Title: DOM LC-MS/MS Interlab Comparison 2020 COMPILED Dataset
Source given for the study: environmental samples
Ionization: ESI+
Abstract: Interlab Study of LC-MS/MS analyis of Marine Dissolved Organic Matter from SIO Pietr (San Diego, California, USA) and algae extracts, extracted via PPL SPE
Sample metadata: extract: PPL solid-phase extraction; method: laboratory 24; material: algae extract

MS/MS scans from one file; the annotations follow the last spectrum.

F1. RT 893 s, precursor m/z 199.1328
strong (>30%): 181.122 [C11H17O2+] 153.127 [C10H17O+] 135.117 [C10H15+] 95.086 [C7H11+] 69.070 [C5H9+] 111.117 [C8H15+] 163.112 [C11H15O+]
medium (5-30%): 107.086 [C8H11+] 85.028 [C4H5O2+] 109.101 [C8H13+] 93.070 [C7H9+] 199.133 [C11H19O3+ (precursor)] 125.060 [C7H9O2+] 81.070 [C6H9+] 139.075 [C8H11O2+] 71.049 [C4H7O+] 121.101 83.086 [C6H11+] 145.101 [C11H13+] 163.148 113.060 [C6H9O2+] 137.133 [C10H17+]
weak (<5%): 55.055 [C4H7+] 139.112 [C9H15O+] 123.080 [C8H11O+] 97.101 [C7H13+] 97.065 [C6H9O+] 111.080 [C7H11O+] 79.054 57.070 167.070 125.096 123.117 181.159 67.054 125.133
F2. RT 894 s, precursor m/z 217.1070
strong (>30%): 217.107 [C10H17O5+ (precursor)] 173.081 [C8H13O4+] 155.070 [C8H11O3+] 139.112 [C9H15O+] 185.117 111.117 [C8H15+] 111.044 [C6H7O2+] 69.070 [C5H9+]
medium (5-30%): 121.101 149.096 71.049 [C4H7O+] 129.055 [C6H9O3+] 125.096 [C8H13O+] 89.060 [C4H9O2+] 167.107 107.086 [C8H11+] 93.070 [C7H9+] 81.070 [C6H9+] 199.097 [C10H15O4+] 182.126 83.049 [C5H7O+] 200.136 101.060 [C5H9O2+] 95.086 [C7H11+] 131.086 129.127 [C8H17O+] 55.055 [C4H7+] 85.028 [C4H5O2+] 79.054 [C6H7+]
weak (<5%): 83.086 [C6H11+] 154.131 105.070 [C8H9+] 97.101 109.101 97.065 85.101
F3. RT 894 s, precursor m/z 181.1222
strong (>30%): 181.122 [C11H17O2+ (precursor)] 135.117 [C10H15+] 163.112 [C11H15O+]
medium (5-30%): 121.101 123.080 [C8H11O+] 107.086 [C8H11+] 95.086 [C7H11+] 93.070 [C7H9+] 125.060 [C7H9O2+] 163.148 145.101 [C11H13+] 163.075 139.075 [C8H11O2+] 81.070 [C6H9+] 153.128 [C10H17O+]
weak (<5%): 109.101 [C8H13+] 135.081 [C9H11O+] 121.065 [C8H9O+] 119.086 [C9H11+] 111.081 [C7H11O+] 79.054 [C6H7+] 123.117 [C9H15+] 97.065 [C6H9O+] 139.112 [C9H15O+] 164.071 83.049 [C5H7O+] 137.132 [C10H17+] 57.070 [C4H9+] 105.034 85.028 [C4H5O2+] 69.070 [C5H9+] 95.049 [C6H7O+] 153.091 [C9H13O2+] 83.086 [C6H11+] 105.070 [C8H9+] 164.136
F4. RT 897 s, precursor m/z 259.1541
strong (>30%): 163.112 [C11H15O+] 173.096 [C12H13O+] 191.107 [C12H15O2+] 227.128 [C12H19O4+] 107.049 [C7H7O+] 121.101 145.101 [C11H13+] 209.117 [C12H17O3+] 135.117 [C10H15+]
medium (5-30%): 129.055 [C6H9O3+] 97.065 [C6H9O+] 181.122 [C11H17O2+] 155.085 [C12H11+] 149.096 [C10H13O+] 147.065 [C6H11O4+] 125.096 [C8H13O+] 217.099 185.118 [C10H17O3+] 107.086 [C8H11+] 67.054 [C5H7+] 111.044 [C6H7O2+] 95.049 [C6H7O+] 131.086 [C10H11+] 119.086 [C9H11+] 81.070 [C6H9+] 83.049 [C5H7O+] 199.088 101.060 [C5H9O2+] 203.128 [C10H19O4+] 189.112 [C9H17O4+] 81.034 [C5H5O+] 223.133 [C13H19O3+] 259.155 [C13H23O5+ (precursor)] 109.065 [C7H9O+] 79.054 [C6H7+] 123.080 [C8H11O+]
F5. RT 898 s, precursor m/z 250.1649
strong (>30%): 169.086 [C9H13O3+] 159.102 [C8H15O3+] 201.112 [C10H17O4+] 151.075 [C9H11O2+] 173.117 [C9H17O3+] 141.091 [C8H13O2+]
medium (5-30%): 95.086 [C7H11+] 233.139 [C11H21O5+] 123.081 [C8H11O+] 143.107 [C8H15O2+]
weak (<5%): 204.102 218.795 133.065 105.070 81.070 111.080 83.086 59.049 176.078 222.149 155.107 183.102 232.096 168.086 232.133 79.054 121.127 168.970 83.018 82.874 65.979
F6. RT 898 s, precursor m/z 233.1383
strong (>30%): 159.102 [C8H15O3+] 95.086 [C7H11+] 151.076 [C9H11O2+] 169.086 [C9H13O3+] 123.080 [C8H11O+]
medium (5-30%): 141.091 [C8H13O2+] 173.117 [C9H17O3+] 201.112 [C10H17O4+]
weak (<5%): 105.070 [C8H9+] 83.086 133.065 69.070 81.070 187.112 79.054 111.080 67.054 215.143 173.096 158.997 143.107 115.075 93.070 187.096 97.065 183.102 101.023 109.101 113.096 119.086 147.117
F7. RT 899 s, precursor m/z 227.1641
strong (>30%): 109.101 [C8H13+] 149.133 [C11H17+]
medium (5-30%): 127.112 [C8H15O+] 191.143 [C13H19O+] 133.101 [C10H13+] 209.154 [C13H21O2+] 173.133 [C13H17+] 121.101 107.086 [C8H11+] 151.112 [C10H15O+] 129.091 [C7H13O2+]
weak (<5%): 93.070 [C7H9+] 69.070 [C5H9+] 71.049 [C4H7O+] 147.117 [C11H15+] 135.080 85.065 97.065 83.049 139.112 167.143 95.086 67.054 131.086 81.070 123.080 105.070 167.107 123.117 149.096 109.042
F8. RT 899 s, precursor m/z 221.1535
strong (>30%): 221.154 [C14H21O2+ (precursor)] 193.159 [C13H21O+] 161.096 [C11H13O+] 165.091 [C10H13O2+] 203.097 137.096 [C9H13O+] 175.148 [C13H19+] 159.108 111.080 [C7H11O+] 157.101 [C12H13+] 153.091 [C9H13O2+] 175.112 [C12H15O+] 119.086 [C9H11+]
medium (5-30%): 177.118 109.101 [C8H13+] 57.070 [C4H9+] 133.101 [C10H13+] 203.107 179.107 [C11H15O2+] 107.086 [C8H11+] 121.065 [C8H9O+] 163.075 [C10H11O2+] 203.143 [C14H19O+] 151.112 [C10H15O+] 161.060 135.081 [C9H11O+] 123.080 [C8H11O+] 83.086 [C6H11+] 147.117 [C11H15+] 203.179 109.065 [C7H9O+] 93.070 [C7H9+] 95.086 [C7H11+] 151.075 [C9H11O2+] 201.091 135.117 [C10H15+]
F9. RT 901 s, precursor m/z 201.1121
strong (>30%): 123.080 [C8H11O+] 95.086 [C7H11+] 173.096 151.076 [C9H11O2+] 81.070 [C6H9+] 101.060 [C5H9O2+] 183.081
medium (5-30%): 129.055 [C6H9O3+] 155.107 [C9H15O2+] 159.102 [C8H15O3+] 147.065 [C6H11O4+] 177.956 155.975 111.044 [C6H7O2+] 141.091 [C8H13O2+] 57.070 [C4H9+] 131.085 201.112 [C10H17O4+ (precursor)] 55.055 [C4H7+] 105.070 [C8H9+] 169.086 [C9H13O3+] 157.065 109.101 [C8H13+] 157.101 123.117 [C9H15+] 145.101 83.049 [C5H7O+] 155.086 129.070 [C10H9+] 183.102 [C10H15O3+] 142.078 165.091 [C10H13O2+] 156.983 137.096 [C9H13O+] 79.054 [C6H7+] 119.086 [C9H11+]
F10. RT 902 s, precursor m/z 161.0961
strong (>30%): 161.096 [C11H13O+ (precursor)]
medium (5-30%): 133.065 [C9H9O+] 101.060 87.044 129.055 133.101 [C10H13+] 105.070 [C8H9+] 143.086 [C11H11+] 119.086 [C9H11+]
weak (<5%): 117.070 [C9H9+] 91.054 [C7H7+] 150.051 69.070 [C5H9+] 59.049 [C3H7O+] 141.045 97.101 83.085 115.075 159.056 55.055 [C4H7+] 57.070 [C4H9+] 101.023 146.073 115.054 [C9H7+] 97.065 [C6H9O+] 81.070 [C6H9+] 107.086 [C8H11+] 95.085 [C7H11+] 143.070 148.989 143.106 141.091 128.062 111.044 142.978 99.081
F11. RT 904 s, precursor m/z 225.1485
strong (>30%): 99.044 [C5H7O2+] 207.138 [C13H19O2+] 225.149 [C13H21O3+ (precursor)] 109.101 [C8H13+] 149.096 [C10H13O+] 123.080 [C8H11O+] 155.070 [C8H11O3+]
medium (5-30%): 123.117 [C9H15+] 147.117 [C11H15+] 105.070 [C8H9+] 121.101 137.096 [C9H13O+] 167.107 [C10H15O2+] 119.049 [C8H7O+] 109.065 [C7H9O+] 95.086 [C7H11+] 121.065 [C8H9O+] 189.128 [C13H17O+] 147.081 [C10H11O+] 165.091 [C10H13O2+] 107.085 [C8H11+] 133.101 [C10H13+] 119.086 [C9H11+] 161.133 [C12H17+] 151.075 [C9H11O2+] 165.128 [C11H17O+] 81.070 [C6H9+] 151.112 [C10H15O+] 57.070 [C4H9+] 169.086 [C9H13O3+] 93.070 [C7H9+] 85.065 [C5H9O+] 161.096 [C11H13O+] 71.049 [C4H7O+] 207.102 69.070 [C5H9+]
F12. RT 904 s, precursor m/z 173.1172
strong (>30%): 95.086 [C7H11+] 109.101 [C8H13+]
medium (5-30%): 67.054 [C5H7+] 99.080 [C6H11O+] 113.060 [C6H9O2+] 159.102 [C8H15O3+] 155.107 [C9H15O2+] 155.070 113.096 [C7H13O+] 131.086 173.118 [C9H17O3+ (precursor)] 71.049 [C4H7O+] 149.962 137.096 [C9H13O+] 81.070 [C6H9+] 127.112 [C8H15O+] 167.972 145.101 141.091 [C8H13O2+] 117.091 [C6H13O2+] 85.065 [C5H9O+] 57.070 [C4H9+] 69.070 [C5H9+] 145.065 95.049 [C6H7O+] 119.086 [C9H11+] 111.044 [C6H7O2+] 97.065 [C6H9O+] 93.070 [C7H9+] 127.075 [C7H11O2+] 158.109
weak (<5%): 123.080 [C8H11O+] 83.049 [C5H7O+] 129.055 [C6H9O3+] 117.070 155.086
F13. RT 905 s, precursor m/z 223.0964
strong (>30%): 149.023 [C8H5O3+] 177.055 [C10H9O3+]
medium (5-30%): 163.112 205.123 163.075 [C10H11O2+]
weak (<5%): 145.101 167.070 121.101 159.117 177.127 107.085 223.099 [C12H15O4+ (precursor)] 139.039 109.101 165.091 177.164 133.101 149.096 85.028 135.117 119.086 139.112 81.070 93.070 121.028 95.086 167.034 187.112 205.159 135.081 205.086 121.065 125.096 123.117 145.065 99.044
F14. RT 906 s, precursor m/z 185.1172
strong (>30%): 107.086 [C8H11+] 167.107 [C10H15O2+] 69.070 [C5H9+] 139.112 [C9H15O+] 121.101 83.086 [C6H11+] 185.116 [C10H17O3+ (precursor)] 149.133 125.096 [C8H13O+] 97.101 [C7H13+] 149.096 [C10H13O+] 93.070 [C7H9+] 167.143 55.055 [C4H7+] 97.065 [C6H9O+]
medium (5-30%): 125.060 [C7H9O2+] 81.070 [C6H9+] 111.080 [C7H11O+] 109.101 [C8H13+] 79.054 [C6H7+] 123.117 [C9H15+] 85.065 [C5H9O+] 57.070 [C4H9+] 109.065 [C7H9O+] 115.039 [C5H7O3+] 111.044 [C6H7O2+] 95.086 [C7H11+] 99.044 [C5H7O2+] 71.049 [C4H7O+] 71.086 [C5H11+] 153.091 [C9H13O2+] 111.117 [C8H15+] 67.054 [C5H7+] 87.044 [C4H7O2+] 139.075 [C8H11O2+] 135.081 [C9H11O+]
F15. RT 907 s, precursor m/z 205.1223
strong (>30%): 87.044 [C4H7O2+] 163.112 [C11H15O+]
medium (5-30%): 205.122 [C13H17O2+ (precursor)] 149.023 187.112 [C13H15O+] 135.117 [C10H15+]
weak (<5%): 105.034 159.117 145.101 161.096 87.001 187.076 87.085 57.070 121.101 109.101 149.132 163.075 119.086 107.086 159.081 95.086 177.091
F16. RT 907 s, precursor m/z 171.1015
strong (>30%): 69.070 [C5H9+] 125.096 [C8H13O+] 153.091 [C9H13O2+] 83.086 [C6H11+] 111.080 [C7H11O+] 153.127 107.086 [C8H11+] 135.117 125.133 93.070 [C7H9+] 97.065 [C6H9O+]
medium (5-30%): 139.075 [C8H11O2+] 171.101 [C9H15O3+ (precursor)] 157.086 [C8H13O3+] 55.055 [C4H7+] 95.086 [C7H11+] 109.101 [C8H13+] 97.101 [C7H13+] 135.081 [C9H11O+] 99.044 [C5H7O2+] 111.117 57.070 [C4H9+] 111.044 [C6H7O2+] 154.086 81.070 [C6H9+] 71.049 [C4H7O+] 142.978 85.065 [C5H9O+] 71.086 [C5H11+] 115.076 [C6H11O2+] 79.054 [C6H7+] 67.054 [C5H7+] 95.049 [C6H7O+] 83.049 [C5H7O+] 141.971 113.096 [C7H13O+]
F17. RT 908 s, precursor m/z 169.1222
strong (>30%): 107.086 [C8H11+] 151.112 [C10H15O+] 123.117 [C9H15+] 109.101 [C8H13+] 109.065 [C7H9O+] 81.070 [C6H9+]
medium (5-30%): 169.122 [C10H17O2+ (precursor)] 93.070 [C7H9+] 133.101 [C10H13+] 95.086 [C7H11+] 123.080 [C8H11O+] 67.054 [C5H7+] 111.080 [C7H11O+] 137.096 [C9H13O+] 151.075 105.070 [C8H9+] 71.049 [C4H7O+] 69.070 [C5H9+]
weak (<5%): 151.148 95.049 [C6H7O+] 141.128 [C9H17O+] 91.054 [C7H7+] 127.075 [C7H11O2+] 99.081 83.086 111.044 113.060 79.054 109.028 57.070 125.096 141.091 85.065 57.034 127.112 111.117
F18. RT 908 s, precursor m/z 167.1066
strong (>30%): 167.107 [C10H15O2+ (precursor)]
medium (5-30%): 107.086 [C8H11+] 121.101 149.096 [C10H13O+] 149.133 139.075 [C8H11O2+] 93.070 [C7H9+] 125.096 [C8H13O+] 111.021 109.065 [C7H9O+] 139.112 [C9H15O+] 97.028 [C5H5O2+] 81.070 [C6H9+] 111.044 [C6H7O2+] 109.101 [C8H13+] 123.117 [C9H15+] 95.085 [C7H11+] 131.086 [C10H11+] 105.034 [C7H5O+] 149.024 149.045 121.065 [C8H9O+] 83.049 [C5H7O+] 125.060 [C7H9O2+]
weak (<5%): 79.054 [C6H7+] 149.060 111.080 [C7H11O+] 97.065 [C6H9O+] 123.081 [C8H11O+] 69.070 [C5H9+] 139.052 107.049 [C7H7O+] 83.085 [C6H11+] 67.054 [C5H7+] 85.065 [C5H9O+] 95.049 [C6H7O+]

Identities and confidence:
F1 (199.1328): The ion is C11H19O3+.
F2 (217.1070): Ion formula probably C10H17O5+. Estimated probability 0.60.
F3 (181.1222): The ion is C11H17O2+. Class: Benzofurans. Estimated probability 1.00. May be an in-source fragment of F1.
F4 (259.1541): C13H23O5+; most likely C13H22O5 as [M+H]+. No structure assigned. Estimated probability 0.98.
F5 (250.1649): The ion is C11H24NO5+.
F6 (233.1383): C11H21O5+; most likely C11H20O5 as [M+H]+. No structure assigned. Estimated probability 0.98.
Structure candidates for C11H20O5 [M+H]+, most likely first: dimethyl (2R)-2-hydroxynonanedioate, COC(=O)CCCCCCC(O)C(=O)OC, p=14%; other, p=86%
F7 (227.1641): C13H23O3+; most likely C13H22O3 as [M+H]+. No structure assigned. Estimated probability 0.92.
F8 (221.1535): The ion is C14H21O2+. Estimated probability 1.00.
F9 (201.1121): The ion is C10H17O4+. May be an in-source fragment. Estimated probability 1.00. Co-elutes with F5, which gives this ion as a fragment: possibly formed in the source.
F10 (161.0961): The ion is C11H13O+. Estimated probability 0.94.
F11 (225.1485): C13H21O3+; most likely C13H20O3 as [M+H]+. No structure assigned. Estimated probability 0.87.
F12 (173.1172): The ion is C9H17O3+.
F13 (223.0964): The ion is C12H15O4+. Estimated probability 1.00.
F14 (185.1172): The ion is C10H17O3+. Estimated probability 1.00.
F15 (205.1223): The ion is C13H17O2+.
F16 (171.1015): The ion is C9H15O3+.
F17 (169.1222): The ion is C10H17O2+.
F18 (167.1066): The ion is C10H15O2+. Estimated probability 1.00. May be an in-source fragment of F14.
